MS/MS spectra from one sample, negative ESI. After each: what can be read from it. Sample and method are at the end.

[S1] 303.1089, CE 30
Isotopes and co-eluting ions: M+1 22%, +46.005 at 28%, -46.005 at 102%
(57.034,71) C3H5O-
(59.014,52) C2H3O2-
(87.009,100) C3H3O3-
(97.067,22) C6H9O-
(99.046,37) C5H7O2-
(137.062,21) C8H9O2-
(198.999,41)
(239.093,36) C12H15O5- (loss of CH2O2 + H2O)
(257.103,43) C12H17O6- (loss of CH2O2)
(303.109,87) C13H19O8- (precursor)
Annotation: The ion is C13H19O8-. Estimated probability 0.91. Retention time: 955 s.

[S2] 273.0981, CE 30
(57.034,15) C3H5O-
(59.014,75) C2H3O2-
(87.009,34) C3H3O3-
(113.062,6)
(169.009,15)
(169.088,25) C9H13O3-
(189.015,6)
(213.077,100) C10H13O5- (loss of C2H4O2)
(231.088,6) C10H15O6- (loss of C2H2O)
(273.098,69) C12H17O7- (precursor)
Annotation: The ion is C12H17O7-. Estimated probability 0.99. Retention time: 986 s.

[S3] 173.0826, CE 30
(59.014,12) C2H3O2-
(85.030,15) C4H5O2- (loss of C4H8O2)
(87.009,27) C3H3O3- (loss of C5H10O)
(111.046,27) C6H7O2- (loss of C2H6O2)
(111.083,87) C7H11O- (loss of CH2O3)
(129.057,28) C6H9O3- (loss of C2H4O)
(129.093,11)
(145.051,8) C6H9O4- (loss of C2H4)
(155.036,34)
(173.083,100) C8H13O4- (precursor)
Annotation: Ion C8H13O4-, likely [M-H]- of C8H14O4; structure open. Estimated probability 0.90. Retention time: 989 s.

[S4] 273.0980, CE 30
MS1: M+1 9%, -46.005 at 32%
(57.034,20) C3H5O-
(59.014,62) C2H3O2-
(69.057,11)
(87.009,41) C3H3O3-
(113.062,8) C6H9O2-
(169.009,17)
(169.088,31) C9H13O3-
(213.077,100) C10H13O5- (loss of C2H4O2)
(231.088,9) C10H15O6- (loss of C2H2O)
(273.098,77) C12H17O7- (precursor)
Annotation: The ion is C12H17O7-. Estimated probability 0.99. Retention time: 1028 s.

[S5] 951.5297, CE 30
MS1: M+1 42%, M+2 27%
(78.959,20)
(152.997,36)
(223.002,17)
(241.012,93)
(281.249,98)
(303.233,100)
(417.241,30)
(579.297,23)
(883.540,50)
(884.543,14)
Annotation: Unassigned. Retention time: 1042 s.

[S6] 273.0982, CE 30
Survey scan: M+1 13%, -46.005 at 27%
(57.034,13) C3H5O-
(59.014,72) C2H3O2-
(87.009,52) C3H3O3-
(113.062,9)
(169.009,21)
(169.088,23) C9H13O3-
(185.083,8) C9H13O4- (loss of C3H4O3)
(213.077,100) C10H13O5- (loss of C2H4O2)
(232.984,9)
(273.098,71) C12H17O7- (precursor)
Annotation: The ion is C12H17O7-. Estimated probability 0.99. Retention time: 1061 s.

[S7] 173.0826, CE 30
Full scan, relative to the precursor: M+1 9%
(57.034,12) C3H5O-
(59.014,14) C2H3O2-
(85.030,24) C4H5O2- (loss of C4H8O2)
(87.009,17) C3H3O3- (loss of C5H10O)
(111.046,16) C6H7O2- (loss of C2H6O2)
(111.083,86) C7H11O- (loss of CH2O3)
(129.057,23) C6H9O3- (loss of C2H4O)
(129.093,10) C7H13O2- (loss of CO2)
(155.036,28)
(173.083,100) C8H13O4- (precursor)
Annotation: Ion C8H13O4-, likely [M-H]- of C8H14O4; structure open. Estimated probability 0.90. Retention time: 1269 s.

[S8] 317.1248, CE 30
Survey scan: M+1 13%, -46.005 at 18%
(57.034,51) C3H5O-
(59.014,16) C2H3O2-
(85.030,17) C4H5O2-
(87.009,76) C3H3O3-
(97.067,17) C6H9O-
(99.046,100) C5H7O2-
(193.009,18)
(271.119,70) C13H19O6- (loss of CH2O2)
(276.991,18)
(317.125,25) C14H21O8- (precursor)
Annotation: The ion is C14H21O8-. Estimated probability 1.00. Retention time: 1284 s.

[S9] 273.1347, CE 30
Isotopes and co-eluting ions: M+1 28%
(57.034,18) C3H5O-
(59.014,100) C2H3O2-
(87.009,51) C3H3O3-
(113.062,6) C6H9O2-
(169.009,25)
(169.088,29) C9H13O3-
(189.015,8)
(212.998,7)
(213.078,88) C10H13O5- (loss of C3H8O)
(273.135,49) C13H21O6- (precursor)
Annotation: The ion is C13H21O6-. Estimated probability 1.00. Retention time: 1301 s.

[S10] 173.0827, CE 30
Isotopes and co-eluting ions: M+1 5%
(57.034,10) C3H5O-
(59.014,16) C2H3O2-
(85.030,11) C4H5O2- (loss of C4H8O2)
(87.009,23) C3H3O3- (loss of C5H10O)
(111.046,20) C6H7O2- (loss of C2H6O2)
(111.083,91) C7H11O- (loss of CH2O3)
(129.057,31)
(129.093,11)
(155.036,33)
(173.083,100) C8H13O4- (precursor)
Annotation: Ion C8H13O4-, likely [M-H]- of C8H14O4; structure open. Estimated probability 0.90. Retention time: 1322 s.

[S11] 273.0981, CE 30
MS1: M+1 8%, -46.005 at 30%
(57.034,20) C3H5O-
(59.014,62) C2H3O2-
(87.009,43) C3H3O3-
(97.067,10) C6H9O-
(113.062,7) C6H9O2-
(169.009,17)
(169.088,21) C9H13O3-
(189.015,8)
(213.078,100) C10H13O5- (loss of C2H4O2)
(273.098,56) C12H17O7- (precursor)
Annotation: The ion is C12H17O7-. Estimated probability 0.99. Retention time: 1328 s.

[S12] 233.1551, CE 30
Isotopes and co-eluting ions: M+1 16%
(83.051,2) C5H7O-
(100.927,1)
(116.922,1)
(233.155,100) C15H21O2- (precursor)
Annotation: The ion is C15H21O2-. Estimated probability 0.98. Retention time: 1345 s.

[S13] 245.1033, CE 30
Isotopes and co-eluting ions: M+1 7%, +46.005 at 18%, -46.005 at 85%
(59.014,26) C2H3O2-
(87.009,100) C3H3O3-
(97.067,9) C6H9O-
(143.072,14) C7H11O3-
(180.990,72)
(183.103,15) C10H15O3- (loss of CH2O3)
(185.083,26) C9H13O4- (loss of C2H4O2)
(201.114,9) C10H17O4- (loss of CO2)
(204.990,11)
(245.103,41) C11H17O6- (precursor)
Annotation: The ion is C11H17O6-. Estimated probability 1.00. Retention time: 1353 s.

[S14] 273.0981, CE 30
(57.034,27) C3H5O-
(59.014,72) C2H3O2-
(87.009,37) C3H3O3-
(97.067,11) C6H9O-
(127.041,9) C6H7O3-
(143.072,8) C7H11O3-
(169.009,25)
(169.088,25) C9H13O3-
(213.077,100) C10H13O5- (loss of C2H4O2)
(273.098,59) C12H17O7- (precursor)
Annotation: The ion is C12H17O7-. Estimated probability 0.99. Retention time: 1362 s.

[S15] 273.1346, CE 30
(57.034,21) C3H5O-
(59.014,74) C2H3O2-
(87.009,39) C3H3O3-
(97.067,11) C6H9O-
(99.046,11)
(113.062,10)
(169.009,32)
(169.088,26) C9H13O3-
(213.077,100) C10H13O5- (loss of C3H8O)
(273.135,47) C13H21O6- (precursor)
Annotation: The ion is C13H21O6-. Estimated probability 1.00. Retention time: 1365 s.

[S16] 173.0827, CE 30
(57.034,10) C3H5O-
(59.014,14) C2H3O2-
(85.030,13) C4H5O2- (loss of C4H8O2)
(87.009,37) C3H3O3- (loss of C5H10O)
(111.046,28) C6H7O2- (loss of C2H6O2)
(111.083,83) C7H11O- (loss of CH2O3)
(129.057,39) C6H9O3- (loss of C2H4O)
(129.093,12) C7H13O2- (loss of CO2)
(155.036,42)
(173.083,100) C8H13O4- (precursor)
Annotation: Ion C8H13O4-, likely [M-H]- of C8H14O4; structure open. Estimated probability 0.90. Retention time: 1371 s.

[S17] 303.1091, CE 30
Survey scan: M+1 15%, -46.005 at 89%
(57.034,99) C3H5O-
(59.014,32) C2H3O2-
(87.009,100) C3H3O3-
(97.067,33) C6H9O-
(99.046,37) C5H7O2-
(155.072,31) C8H11O3-
(198.999,62)
(219.005,31)
(257.103,33) C12H17O6- (loss of CH2O2)
(303.108,79) C13H19O8- (precursor)
Annotation: The ion is C13H19O8-. Estimated probability 0.91. Retention time: 1371 s.

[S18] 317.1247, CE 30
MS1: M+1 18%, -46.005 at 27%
(57.034,45) C3H5O-
(59.014,33) C2H3O2-
(71.014,16) C3H3O2-
(87.009,88) C3H3O3-
(97.067,34) C6H9O-
(99.046,100) C5H7O2-
(112.987,48)
(113.062,31)
(271.119,54) C13H19O6- (loss of CH2O2)
(317.125,17) C14H21O8- (precursor)
Annotation: The ion is C14H21O8-. Estimated probability 0.94. Retention time: 1392 s.

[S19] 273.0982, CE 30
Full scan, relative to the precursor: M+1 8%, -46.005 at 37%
(57.034,29) C3H5O-
(59.014,72) C2H3O2-
(87.009,40) C3H3O3-
(113.062,10) C6H9O2-
(127.041,9) C6H7O3-
(169.009,21)
(169.088,27) C9H13O3-
(213.077,100) C10H13O5- (loss of C2H4O2)
(232.985,8)
(273.098,59) C12H17O7- (precursor)
Annotation: The ion is C12H17O7-. Estimated probability 0.99. Retention time: 1399 s.

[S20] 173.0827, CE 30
(59.014,12) C2H3O2-
(85.030,11) C4H5O2- (loss of C4H8O2)
(87.009,25) C3H3O3- (loss of C5H10O)
(111.046,28) C6H7O2- (loss of C2H6O2)
(111.083,89) C7H11O- (loss of CH2O3)
(129.057,31) C6H9O3- (loss of C2H4O)
(129.093,15) C7H13O2- (loss of CO2)
(145.052,8) C6H9O4- (loss of C2H4)
(155.036,35)
(173.083,100) C8H13O4- (precursor)
Annotation: Ion C8H13O4-, likely [M-H]- of C8H14O4; structure open. Estimated probability 0.90. Retention time: 1405 s.

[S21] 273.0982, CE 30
(57.034,21) C3H5O-
(59.014,91) C2H3O2-
(87.009,48) C3H3O3-
(97.067,11) C6H9O-
(99.046,9)
(169.009,19)
(169.088,26) C9H13O3-
(213.077,100) C10H13O5- (loss of C2H4O2)
(232.985,9)
(273.098,61) C12H17O7- (precursor)
Annotation: The ion is C12H17O7-. Estimated probability 0.99. Retention time: 1441 s.

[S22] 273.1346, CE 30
(57.034,25) C3H5O-
(59.014,67) C2H3O2-
(87.009,44) C3H3O3-
(97.067,10) C6H9O-
(127.041,9) C6H7O3-
(169.009,23)
(169.088,26) C9H13O3-
(189.015,13)
(213.078,100) C10H13O5- (loss of C3H8O)
(273.135,39) C13H21O6- (precursor)
Annotation: The ion is C13H21O6-. Estimated probability 1.00. Retention time: 1452 s.

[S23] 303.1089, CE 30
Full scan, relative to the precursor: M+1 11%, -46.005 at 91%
(57.034,32) C3H5O-
(59.014,63) C2H3O2-
(87.009,100) C3H3O3-
(97.067,22) C6H9O-
(99.046,21)
(113.062,22) C6H9O2-
(199.000,28)
(239.093,26) C12H15O5- (loss of CH2O2 + H2O)
(242.989,23)
(303.109,54) C13H19O8- (precursor)
Annotation: The ion is C13H19O8-. Estimated probability 0.91. Retention time: 1452 s.

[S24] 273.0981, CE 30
(57.034,25) C3H5O-
(59.014,85) C2H3O2-
(87.009,46) C3H3O3-
(97.067,14) C6H9O-
(113.062,11) C6H9O2-
(169.009,26)
(169.088,31) C9H13O3-
(189.015,12)
(213.077,100) C10H13O5- (loss of C2H4O2)
(273.098,76) C12H17O7- (precursor)
Annotation: The ion is C12H17O7-. Estimated probability 0.99. Retention time: 1476 s.

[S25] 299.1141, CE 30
(59.014,100) C2H3O2-
(87.009,95) C3H3O3-
(97.067,32) C6H9O-
(99.046,29) C5H7O2-
(115.922,28)
(127.041,28) C6H7O3-
(187.942,60)
(214.994,69)
(231.088,36) C10H15O6- (loss of C4H4O)
(278.987,31)
Annotation: The ion is C14H19O7-. Estimated probability 0.92. Retention time: 1477 s.

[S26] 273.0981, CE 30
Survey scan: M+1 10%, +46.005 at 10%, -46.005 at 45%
(57.034,19) C3H5O-
(59.014,75) C2H3O2-
(87.009,39) C3H3O3-
(99.046,9) C5H7O2-
(127.041,9) C6H7O3-
(169.009,25)
(169.088,24) C9H13O3-
(189.016,9)
(213.077,100) C10H13O5- (loss of C2H4O2)
(273.098,54) C12H17O7- (precursor)
Annotation: The ion is C12H17O7-. Estimated probability 0.99. Retention time: 1511 s.

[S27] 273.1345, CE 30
(57.034,31) C3H5O-
(59.014,99) C2H3O2-
(87.009,59) C3H3O3-
(99.046,12)
(169.009,26)
(169.088,23) C9H13O3-
(189.015,11)
(212.999,12)
(213.077,100) C10H13O5- (loss of C3H8O)
(273.135,56) C13H21O6- (precursor)
Annotation: The ion is C13H21O6-. Estimated probability 1.00. Retention time: 1534 s.

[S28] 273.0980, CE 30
(57.034,20) C3H5O-
(59.014,100) C2H3O2-
(87.009,57) C3H3O3-
(99.046,7) C5H7O2-
(127.041,14) C6H7O3-
(169.009,29)
(169.088,28) C9H13O3-
(189.015,7)
(213.077,93) C10H13O5- (loss of C2H4O2)
(273.098,64) C12H17O7- (precursor)
Annotation: The ion is C12H17O7-. Estimated probability 0.99. Retention time: 1574 s.

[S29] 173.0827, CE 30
(57.034,9) C3H5O-
(59.014,16) C2H3O2-
(85.030,12) C4H5O2- (loss of C4H8O2)
(87.009,34) C3H3O3- (loss of C5H10O)
(111.046,27) C6H7O2- (loss of C2H6O2)
(111.083,95) C7H11O- (loss of CH2O3)
(129.057,36) C6H9O3- (loss of C2H4O)
(129.093,13)
(155.036,32)
(173.083,100) C8H13O4- (precursor)
Annotation: Ion C8H13O4-, likely [M-H]- of C8H14O4; structure open. Estimated probability 0.90. Retention time: 1604 s.

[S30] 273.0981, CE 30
(57.034,15) C3H5O-
(59.014,75) C2H3O2-
(87.009,43) C3H3O3-
(169.009,46)
(169.088,20) C9H13O3-
(189.015,16)
(212.999,12)
(213.077,100) C10H13O5- (loss of C2H4O2)
(232.985,7)
(273.098,58) C12H17O7- (precursor)
Annotation: The ion is C12H17O7-. Estimated probability 0.99. Retention time: 1607 s.

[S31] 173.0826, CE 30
(57.034,7) C3H5O-
(59.014,15) C2H3O2-
(85.030,13) C4H5O2- (loss of C4H8O2)
(87.009,19) C3H3O3- (loss of C5H10O)
(111.046,20) C6H7O2- (loss of C2H6O2)
(111.083,86) C7H11O- (loss of CH2O3)
(129.057,21) C6H9O3- (loss of C2H4O)
(129.093,11) C7H13O2- (loss of CO2)
(155.036,25)
(173.083,100) C8H13O4- (precursor)
Annotation: Ion C8H13O4-, likely [M-H]- of C8H14O4; structure open. Estimated probability 0.90. Retention time: 1638 s.

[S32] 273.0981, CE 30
(57.034,27) C3H5O-
(59.014,100) C2H3O2-
(87.009,48) C3H3O3-
(97.067,16) C6H9O-
(169.009,39)
(169.088,28) C9H13O3-
(189.015,9)
(212.998,16)
(213.077,99) C10H13O5- (loss of C2H4O2)
(273.098,57) C12H17O7- (precursor)
Annotation: The ion is C12H17O7-. Estimated probability 0.99. Retention time: 1654 s.

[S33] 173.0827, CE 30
(57.034,9) C3H5O-
(59.014,15) C2H3O2-
(85.030,18) C4H5O2- (loss of C4H8O2)
(87.009,21) C3H3O3- (loss of C5H10O)
(111.046,17) C6H7O2- (loss of C2H6O2)
(111.083,81) C7H11O- (loss of CH2O3)
(129.057,28) C6H9O3- (loss of C2H4O)
(129.093,12) C7H13O2- (loss of CO2)
(155.036,25)
(173.083,100) C8H13O4- (precursor)
Annotation: Ion C8H13O4-, likely [M-H]- of C8H14O4; structure open. Estimated probability 0.90. Retention time: 1671 s.

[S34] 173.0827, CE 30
(57.034,9) C3H5O-
(59.014,12) C2H3O2-
(85.030,17) C4H5O2- (loss of C4H8O2)
(87.009,25) C3H3O3- (loss of C5H10O)
(111.046,20) C6H7O2- (loss of C2H6O2)
(111.083,83) C7H11O- (loss of CH2O3)
(129.057,31) C6H9O3- (loss of C2H4O)
(129.093,11) C7H13O2- (loss of CO2)
(155.036,27)
(173.083,100) C8H13O4- (precursor)
Annotation: Ion C8H13O4-, likely [M-H]- of C8H14O4; structure open. Estimated probability 0.90. Retention time: 1703 s.

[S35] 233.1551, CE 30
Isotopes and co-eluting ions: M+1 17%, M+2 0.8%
(83.051,2) C5H7O-
(100.927,1)
(116.922,1)
(233.155,100) C15H21O2- (precursor)
Annotation: The ion is C15H21O2-. Estimated probability 0.98. Retention time: 1721 s.

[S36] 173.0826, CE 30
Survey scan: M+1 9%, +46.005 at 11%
(57.034,5) C3H5O-
(59.014,13) C2H3O2-
(85.030,6) C4H5O2- (loss of C4H8O2)
(87.009,15) C3H3O3- (loss of C5H10O)
(111.046,17) C6H7O2- (loss of C2H6O2)
(111.083,75) C7H11O- (loss of CH2O3)
(129.057,19) C6H9O3- (loss of C2H4O)
(129.093,11) C7H13O2- (loss of CO2)
(155.036,23)
(173.083,100) C8H13O4- (precursor)
Annotation: Ion C8H13O4-, likely [M-H]- of C8H14O4; structure open. Estimated probability 0.90. Retention time: 1737 s.

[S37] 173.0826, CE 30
(59.014,17) C2H3O2-
(61.988,20)
(85.030,9) C4H5O2- (loss of C4H8O2)
(87.009,17) C3H3O3- (loss of C5H10O)
(111.046,17) C6H7O2- (loss of C2H6O2)
(111.083,88) C7H11O- (loss of CH2O3)
(129.057,24) C6H9O3- (loss of C2H4O)
(129.093,13) C7H13O2- (loss of CO2)
(155.036,24)
(173.083,100) C8H13O4- (precursor)
Annotation: The ion is C8H13O4-. Estimated probability 0.90. Retention time: 1772 s.

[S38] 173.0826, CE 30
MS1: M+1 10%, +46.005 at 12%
(59.014,12) C2H3O2-
(61.988,13)
(85.030,9) C4H5O2- (loss of C4H8O2)
(87.009,13) C3H3O3- (loss of C5H10O)
(111.046,17) C6H7O2- (loss of C2H6O2)
(111.083,89) C7H11O- (loss of CH2O3)
(129.057,23) C6H9O3- (loss of C2H4O)
(129.093,10) C7H13O2- (loss of CO2)
(155.036,20)
(173.083,100) C8H13O4- (precursor)
Annotation: The ion is C8H13O4-. Estimated probability 0.90. Retention time: 1807 s.

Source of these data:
Species: Homo sapiens
Instrument: Thermo Q Exactive Orbitrap
Preparation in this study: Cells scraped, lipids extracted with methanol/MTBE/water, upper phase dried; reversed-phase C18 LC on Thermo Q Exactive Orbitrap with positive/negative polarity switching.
Strain: MiaPaCa-2
Extract: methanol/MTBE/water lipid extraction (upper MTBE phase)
Material: pancreatic cancer cells
Sample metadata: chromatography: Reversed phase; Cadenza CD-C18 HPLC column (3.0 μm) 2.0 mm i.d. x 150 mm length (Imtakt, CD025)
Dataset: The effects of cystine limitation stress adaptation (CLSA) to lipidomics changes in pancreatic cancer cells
